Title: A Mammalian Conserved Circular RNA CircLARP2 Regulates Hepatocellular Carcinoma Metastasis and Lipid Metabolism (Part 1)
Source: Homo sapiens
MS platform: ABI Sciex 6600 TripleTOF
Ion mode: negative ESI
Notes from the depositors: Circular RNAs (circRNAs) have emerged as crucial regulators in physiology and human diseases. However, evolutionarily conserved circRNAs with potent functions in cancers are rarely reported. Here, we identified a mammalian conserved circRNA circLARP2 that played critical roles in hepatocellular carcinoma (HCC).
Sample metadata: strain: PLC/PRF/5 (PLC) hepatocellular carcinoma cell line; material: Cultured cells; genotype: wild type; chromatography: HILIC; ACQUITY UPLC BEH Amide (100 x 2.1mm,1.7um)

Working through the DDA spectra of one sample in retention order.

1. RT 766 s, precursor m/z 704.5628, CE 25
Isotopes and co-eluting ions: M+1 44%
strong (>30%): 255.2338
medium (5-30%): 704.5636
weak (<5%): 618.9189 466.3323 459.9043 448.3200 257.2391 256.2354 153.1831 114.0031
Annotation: Composition C39H79NO7P-; not identified further. Class: Glycerophospholipids.
Assigned peaks: 255.2338 C16H31O2- | 466.3323 C23H49NO6P- | 704.5636 precursor

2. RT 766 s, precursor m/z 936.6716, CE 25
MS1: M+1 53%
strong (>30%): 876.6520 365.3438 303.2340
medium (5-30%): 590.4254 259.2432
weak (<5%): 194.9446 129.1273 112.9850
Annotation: Level 3: PC 20:4_24:1 | C52H94NO8P | [M+HCOO]-.
Assigned peaks: 259.2432 C19H31- | 303.2340 C20H31O2- | 365.3438 C24H45O2- | 876.6520 C51H91NO8P- loss of C2H4O2

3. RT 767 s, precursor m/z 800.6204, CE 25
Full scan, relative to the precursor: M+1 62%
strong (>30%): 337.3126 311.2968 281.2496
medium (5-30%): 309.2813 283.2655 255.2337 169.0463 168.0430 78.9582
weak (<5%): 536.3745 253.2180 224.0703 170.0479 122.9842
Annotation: Likely formula C45H88NO8P ([M-H]-, ion C45H87NO8P-). Class: Glycerophospholipids.
Assigned peaks: 168.0430 C4H11NO4P- | 255.2337 C16H31O2- | 281.2496 C18H33O2- | 283.2655 C18H35O2- | 309.2813 C20H37O2- | 311.2968 C20H39O2- | 337.3126 C22H41O2-

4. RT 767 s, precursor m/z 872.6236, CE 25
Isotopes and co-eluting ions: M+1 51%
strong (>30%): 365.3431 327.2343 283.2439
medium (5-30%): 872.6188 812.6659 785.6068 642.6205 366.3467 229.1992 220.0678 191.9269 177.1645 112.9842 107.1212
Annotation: Likely formula C51H88NO8P ([M-H]-, ion C51H87NO8P-). Class: Glycerophospholipids.
Assigned peaks: 177.1645 C13H21- | 283.2439 C21H31- | 327.2343 C22H31O2- | 365.3431 C24H45O2- | 642.6205 C43H80NO2- | 872.6188 precursor

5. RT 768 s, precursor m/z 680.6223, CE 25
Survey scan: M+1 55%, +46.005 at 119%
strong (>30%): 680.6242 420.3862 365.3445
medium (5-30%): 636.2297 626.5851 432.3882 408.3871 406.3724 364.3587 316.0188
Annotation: Composition C42H82NO5-; not identified further. Class: Sphingolipids.
Assigned peaks: 364.3587 C24H46NO- | 365.3445 C24H45O2- | 408.3871 C26H50NO2- | 420.3862 C27H50NO2- | 680.6242 precursor

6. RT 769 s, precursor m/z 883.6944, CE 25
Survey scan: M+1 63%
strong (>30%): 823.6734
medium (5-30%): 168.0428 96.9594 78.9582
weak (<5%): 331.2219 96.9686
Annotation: SM 44:3;O2, C49H95N2O6P, [M+HCOO]-; sphingomyelin by its class-specific fragments. Only the total of carbons and double bonds is known.
Assigned peaks: 168.0428 C4H11NO4P- | 823.6734 C48H92N2O6P- loss of C2H4O2

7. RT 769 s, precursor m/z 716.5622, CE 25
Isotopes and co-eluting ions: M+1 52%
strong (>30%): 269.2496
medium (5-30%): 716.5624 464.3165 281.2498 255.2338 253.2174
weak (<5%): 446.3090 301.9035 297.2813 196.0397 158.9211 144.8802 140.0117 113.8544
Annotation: Composition C40H79NO7P-; not identified further. Class: Glycerophospholipids.
Assigned peaks: 253.2174 C16H29O2- | 255.2338 C16H31O2- | 269.2496 C17H33O2- | 281.2498 C18H33O2- | 464.3165 C23H47NO6P- | 716.5624 precursor

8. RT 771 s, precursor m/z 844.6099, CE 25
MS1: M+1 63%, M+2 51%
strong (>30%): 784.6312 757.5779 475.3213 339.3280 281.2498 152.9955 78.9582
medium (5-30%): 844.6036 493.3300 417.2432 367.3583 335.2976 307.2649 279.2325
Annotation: [M-H]- of PS 18:1_22:0, C46H88NO10P (rule-based lipid annotation).
Assigned peaks: 152.9955 C3H6O5P- | 281.2498 C18H33O2- | 307.2649 C20H35O2- | 335.2976 C22H39O2- | 339.3280 C22H43O2- | 367.3583 C24H47O2- | 417.2432 C21H38O6P- | 475.3213 C25H48O6P- | 493.3300 C25H50O7P- | 757.5779 C43H82O8P- loss of C3H5NO2 | 844.6036 precursor

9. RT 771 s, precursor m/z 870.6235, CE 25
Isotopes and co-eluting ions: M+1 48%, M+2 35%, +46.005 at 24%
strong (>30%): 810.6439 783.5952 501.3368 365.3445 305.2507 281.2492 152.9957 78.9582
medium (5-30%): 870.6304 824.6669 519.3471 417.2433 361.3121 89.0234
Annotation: Level 3: PS 18:1_24:1 | C48H90NO10P | [M-H]-.
Assigned peaks: 152.9957 C3H6O5P- | 281.2492 C18H33O2- | 361.3121 C24H41O2- | 365.3445 C24H45O2- | 417.2433 C21H38O6P- | 501.3368 C27H50O6P- | 519.3471 C27H52O7P- | 783.5952 C45H84O8P- loss of C3H5NO2 | 870.6304 precursor

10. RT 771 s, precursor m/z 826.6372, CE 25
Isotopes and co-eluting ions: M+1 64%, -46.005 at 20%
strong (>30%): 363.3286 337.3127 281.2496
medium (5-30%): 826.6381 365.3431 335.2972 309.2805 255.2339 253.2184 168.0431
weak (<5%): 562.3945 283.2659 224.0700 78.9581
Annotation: Composition C47H89NO8P-; not identified further. Class: Glycerophospholipids.
Assigned peaks: 168.0431 C4H11NO4P- | 253.2184 C16H29O2- | 255.2339 C16H31O2- | 281.2496 C18H33O2- | 309.2805 C20H37O2- | 335.2972 C22H39O2- | 337.3127 C22H41O2- | 363.3286 C24H43O2- | 365.3431 C24H45O2- | 826.6381 precursor

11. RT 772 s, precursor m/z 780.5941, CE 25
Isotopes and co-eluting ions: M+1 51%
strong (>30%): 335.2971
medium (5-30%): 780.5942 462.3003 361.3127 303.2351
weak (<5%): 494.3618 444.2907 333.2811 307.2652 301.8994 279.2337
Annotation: Likely formula C45H84NO7P ([M-H]-, ion C45H83NO7P-). Class: Glycerophospholipids.
Assigned peaks: 333.2811 C22H37O2- | 335.2971 C22H39O2- | 361.3127 C24H41O2- | 462.3003 C23H45NO6P- | 780.5942 precursor

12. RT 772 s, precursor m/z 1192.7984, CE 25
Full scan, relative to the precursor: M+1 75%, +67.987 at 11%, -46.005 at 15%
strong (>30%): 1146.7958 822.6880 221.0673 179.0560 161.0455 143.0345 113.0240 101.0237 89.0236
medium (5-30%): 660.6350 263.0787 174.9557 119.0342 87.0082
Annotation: Composition C62H114NO20-; not identified further. Class: Sphingolipids.
Assigned peaks: 87.0082 C3H3O3- | 101.0237 C4H5O3- | 113.0240 C5H5O3- | 143.0345 C6H7O4- | 161.0455 C6H9O5- | 179.0560 C6H11O6- | 221.0673 C8H13O7- | 263.0787 C10H15O8- | 822.6880 C49H92NO8- | 1146.7958 C61H112NO18- loss of CH2O2

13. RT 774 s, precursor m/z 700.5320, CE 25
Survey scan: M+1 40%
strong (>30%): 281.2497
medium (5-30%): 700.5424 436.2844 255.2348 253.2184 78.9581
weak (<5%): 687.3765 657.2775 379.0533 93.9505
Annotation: Likely formula C39H76NO7P ([M-H]-, ion C39H75NO7P-). Class: Glycerophospholipids.
Assigned peaks: 253.2184 C16H29O2- | 255.2348 C16H31O2- | 281.2497 C18H33O2- | 436.2844 C21H43NO6P-

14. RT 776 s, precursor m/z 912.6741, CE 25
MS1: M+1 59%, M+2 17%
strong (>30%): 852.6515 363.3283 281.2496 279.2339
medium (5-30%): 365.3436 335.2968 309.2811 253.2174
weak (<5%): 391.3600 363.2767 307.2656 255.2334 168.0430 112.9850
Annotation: PC 18:1_24:2, C50H94NO8P, [M+HCOO]-; phosphatidylcholine by its class-specific fragments.
Assigned peaks: 168.0430 C4H11NO4P- | 253.2174 C16H29O2- | 255.2334 C16H31O2- | 279.2339 C18H31O2- | 281.2496 C18H33O2- | 309.2811 C20H37O2- | 335.2968 C22H39O2- | 363.3283 C24H43O2- | 365.3436 C24H45O2- | 852.6515 C49H91NO8P- loss of C2H4O2

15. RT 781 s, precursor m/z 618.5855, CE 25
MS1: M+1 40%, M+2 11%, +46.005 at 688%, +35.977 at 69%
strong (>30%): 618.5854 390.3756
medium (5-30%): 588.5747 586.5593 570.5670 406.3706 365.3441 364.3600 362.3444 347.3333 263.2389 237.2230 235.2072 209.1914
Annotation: Composition C40H76NO3-; not identified further. Class: Sphingolipids.
Assigned peaks: 209.1914 C14H25O- | 235.2072 C16H27O- | 237.2230 C16H29O- | 263.2389 C18H31O- | 347.3333 C24H43O- | 362.3444 C24H44NO- | 364.3600 C24H46NO- | 365.3441 C24H45O2- | 390.3756 C26H48NO- | 406.3706 C26H48NO2- | 586.5593 C39H72NO2- loss of CH4O | 588.5747 C39H74NO2- loss of CH2O | 618.5854 precursor

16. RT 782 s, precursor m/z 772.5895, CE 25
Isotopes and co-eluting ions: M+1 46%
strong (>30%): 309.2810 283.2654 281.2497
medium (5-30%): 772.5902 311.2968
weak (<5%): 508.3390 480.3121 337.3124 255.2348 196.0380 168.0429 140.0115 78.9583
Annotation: Level 3: PE 18:0_20:1 | C43H84NO8P | [M-H]-. Double-bond positions are not determined.
Assigned peaks: 281.2497 C18H33O2- | 283.2654 C18H35O2- | 309.2810 C20H37O2- | 311.2968 C20H39O2- | 337.3124 C22H41O2- | 480.3121 C23H47NO7P- | 772.5902 precursor

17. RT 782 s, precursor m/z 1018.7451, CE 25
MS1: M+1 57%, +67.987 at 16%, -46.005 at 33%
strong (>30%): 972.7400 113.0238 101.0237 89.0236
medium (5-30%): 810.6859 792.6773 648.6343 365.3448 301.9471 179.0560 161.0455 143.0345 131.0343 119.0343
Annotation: Composition C55H104NO15-; not identified further. Class: Sphingolipids.
Assigned peaks: 113.0238 C5H5O3- | 143.0345 C6H7O4- | 161.0455 C6H9O5- | 179.0560 C6H11O6- | 365.3448 C24H45O2- | 792.6773 C48H90NO7- | 810.6859 C48H92NO8- | 972.7400 C54H102NO13- loss of CH2O2

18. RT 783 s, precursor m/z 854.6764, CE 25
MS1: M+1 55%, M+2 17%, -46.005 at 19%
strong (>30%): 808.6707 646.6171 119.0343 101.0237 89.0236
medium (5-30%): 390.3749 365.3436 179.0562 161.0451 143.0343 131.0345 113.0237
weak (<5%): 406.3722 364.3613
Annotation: Composition C49H92NO10-; not identified further.
Assigned peaks: 131.0345 C5H7O4- | 161.0451 C6H9O5- | 179.0562 C6H11O6- | 365.3436 C24H45O2- | 390.3749 C26H48NO- | 646.6171 C42H80NO3- | 808.6707 C48H90NO8- loss of CH2O2

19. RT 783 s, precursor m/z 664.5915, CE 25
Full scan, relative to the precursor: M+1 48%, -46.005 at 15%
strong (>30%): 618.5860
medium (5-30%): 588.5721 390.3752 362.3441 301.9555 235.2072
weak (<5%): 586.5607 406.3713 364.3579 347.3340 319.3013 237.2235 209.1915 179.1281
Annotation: Composition C41H78NO5-; not identified further. Class: Sphingolipids.
Assigned peaks: 235.2072 C16H27O- | 362.3441 C24H44NO- | 390.3752 C26H48NO- | 618.5860 C40H76NO3- loss of CH2O2

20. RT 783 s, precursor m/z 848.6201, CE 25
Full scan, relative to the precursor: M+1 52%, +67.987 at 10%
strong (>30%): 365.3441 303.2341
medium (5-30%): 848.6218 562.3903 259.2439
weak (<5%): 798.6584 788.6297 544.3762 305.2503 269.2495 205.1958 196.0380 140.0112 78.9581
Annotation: phosphatidylethanolamine; PE 20:4_24:1; C49H88NO8P; [M-H]-. Chain lengths come from the fragments; sn-positions and double-bond positions are open.
Assigned peaks: 259.2439 C19H31- | 303.2341 C20H31O2- | 365.3441 C24H45O2- | 562.3903 C29H57NO7P- | 848.6218 precursor

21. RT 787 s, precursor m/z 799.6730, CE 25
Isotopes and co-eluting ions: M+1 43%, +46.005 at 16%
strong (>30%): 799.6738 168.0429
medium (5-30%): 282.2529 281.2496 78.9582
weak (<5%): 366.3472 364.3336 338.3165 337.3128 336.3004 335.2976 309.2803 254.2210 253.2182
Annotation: Likely formula C46H93N2O6P ([M-H]-, ion C46H92N2O6P-). Class: Sphingolipids.
Assigned peaks: 168.0429 C4H11NO4P- | 253.2182 C16H29O2- | 281.2496 C18H33O2- | 337.3128 C22H41O2- | 799.6738 precursor

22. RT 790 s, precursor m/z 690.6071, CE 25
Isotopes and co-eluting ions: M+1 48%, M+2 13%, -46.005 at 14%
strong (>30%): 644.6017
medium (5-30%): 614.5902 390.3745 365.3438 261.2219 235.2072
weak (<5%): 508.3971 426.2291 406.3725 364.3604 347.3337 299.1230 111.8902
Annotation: Composition C43H80NO5-; not identified further.
Assigned peaks: 235.2072 C16H27O- | 347.3337 C24H43O- | 364.3604 C24H46NO- | 365.3438 C24H45O2- | 390.3745 C26H48NO- | 614.5902 C41H76NO2- loss of C2H4O3 | 644.6017 C42H78NO3- loss of CH2O2

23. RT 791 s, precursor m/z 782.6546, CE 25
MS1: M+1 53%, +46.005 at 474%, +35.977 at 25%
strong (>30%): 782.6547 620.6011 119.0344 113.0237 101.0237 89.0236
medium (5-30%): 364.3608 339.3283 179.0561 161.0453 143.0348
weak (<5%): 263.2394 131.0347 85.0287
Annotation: Lipid HexCer 40:1;O2 (C46H89NO8, [M-H]-); chains and positions are not fixed.
Assigned peaks: 119.0344 C4H7O4- | 131.0347 C5H7O4- | 143.0348 C6H7O4- | 161.0453 C6H9O5- | 179.0561 C6H11O6- | 263.2394 C18H31O- | 339.3283 C22H43O2- | 364.3608 C24H46NO- | 620.6011 C40H78NO3- | 782.6547 precursor

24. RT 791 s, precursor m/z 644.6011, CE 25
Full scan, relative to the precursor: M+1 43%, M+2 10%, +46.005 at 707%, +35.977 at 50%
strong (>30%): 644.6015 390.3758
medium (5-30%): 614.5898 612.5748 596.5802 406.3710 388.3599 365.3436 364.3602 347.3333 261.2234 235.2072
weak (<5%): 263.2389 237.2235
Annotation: Composition C42H78NO3-; not identified further.
Assigned peaks: 235.2072 C16H27O- | 237.2235 C16H29O- | 261.2234 C18H29O- | 263.2389 C18H31O- | 347.3333 C24H43O- | 364.3602 C24H46NO- | 365.3436 C24H45O2- | 388.3599 C26H46NO- | 390.3758 C26H48NO- | 406.3710 C26H48NO2- | 596.5802 C41H74NO- loss of CH4O2 | 612.5748 C41H74NO2- loss of CH4O | 614.5898 C41H76NO2- loss of CH2O | 644.6015 precursor

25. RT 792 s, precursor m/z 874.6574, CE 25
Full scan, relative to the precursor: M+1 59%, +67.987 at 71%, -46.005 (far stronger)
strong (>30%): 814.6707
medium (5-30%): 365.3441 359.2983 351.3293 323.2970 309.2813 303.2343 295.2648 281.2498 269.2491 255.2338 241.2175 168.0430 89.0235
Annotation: Composition C48H93NO10P-; not identified further. Class: Glycerophospholipids.
Assigned peaks: 168.0430 C4H11NO4P- | 241.2175 C15H29O2- | 255.2338 C16H31O2- | 269.2491 C17H33O2- | 281.2498 C18H33O2- | 295.2648 C19H35O2- | 303.2343 C20H31O2- | 309.2813 C20H37O2- | 323.2970 C21H39O2- | 365.3441 C24H45O2-

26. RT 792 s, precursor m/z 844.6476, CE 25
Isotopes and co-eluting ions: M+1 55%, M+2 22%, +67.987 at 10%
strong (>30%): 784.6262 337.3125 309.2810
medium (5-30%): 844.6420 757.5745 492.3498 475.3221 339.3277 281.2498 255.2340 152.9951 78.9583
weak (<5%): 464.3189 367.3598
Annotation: Likely formula C46H90NO7P ([M+HCOO]-, ion C47H91NO9P-). Class: Glycerophospholipids.
Assigned peaks: 255.2340 C16H31O2- | 281.2498 C18H33O2- | 309.2810 C20H37O2- | 337.3125 C22H41O2- | 339.3277 C22H43O2- | 367.3598 C24H47O2- | 464.3189 C30H42NO3- | 475.3221 C25H48O6P- | 784.6262 C45H87NO7P- loss of C2H4O2 | 844.6420 precursor

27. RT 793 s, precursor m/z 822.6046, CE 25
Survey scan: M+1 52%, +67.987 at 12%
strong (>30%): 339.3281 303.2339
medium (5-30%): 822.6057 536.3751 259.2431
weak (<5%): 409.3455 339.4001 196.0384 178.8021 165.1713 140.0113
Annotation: PE 20:4_22:0, C47H86NO8P, [M-H]-; phosphatidylethanolamine by its class-specific fragments. Double-bond positions are not determined.
Assigned peaks: 259.2431 C19H31- | 303.2339 C20H31O2- | 339.3281 C22H43O2- | 536.3751 C27H55NO7P- | 822.6057 precursor

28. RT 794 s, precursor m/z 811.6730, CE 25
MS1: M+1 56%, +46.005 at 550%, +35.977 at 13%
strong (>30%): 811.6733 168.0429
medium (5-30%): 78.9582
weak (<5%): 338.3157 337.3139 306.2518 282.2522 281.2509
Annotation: Likely formula C47H93N2O6P ([M-H]-, ion C47H92N2O6P-). Class: Sphingolipids.
Assigned peaks: 168.0429 C4H11NO4P- | 811.6733 precursor

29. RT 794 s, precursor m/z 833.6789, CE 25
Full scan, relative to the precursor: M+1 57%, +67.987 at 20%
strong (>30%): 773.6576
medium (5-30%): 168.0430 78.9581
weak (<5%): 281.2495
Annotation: Lipid SM 40:0;O2 (C45H93N2O6P, [M+HCOO]-); chains and positions are not fixed.
Assigned peaks: 168.0430 C4H11NO4P- | 773.6576 C44H90N2O6P- loss of C2H4O2

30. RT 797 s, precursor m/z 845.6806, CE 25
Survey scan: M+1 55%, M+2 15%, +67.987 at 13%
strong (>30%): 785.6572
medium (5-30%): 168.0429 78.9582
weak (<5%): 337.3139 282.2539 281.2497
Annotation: SM 41:1;O2, C46H93N2O6P, [M+HCOO]-; sphingomyelin by its class-specific fragments. Sum composition; the individual chains are not resolved.
Assigned peaks: 168.0429 C4H11NO4P- | 785.6572 C45H90N2O6P- loss of C2H4O2
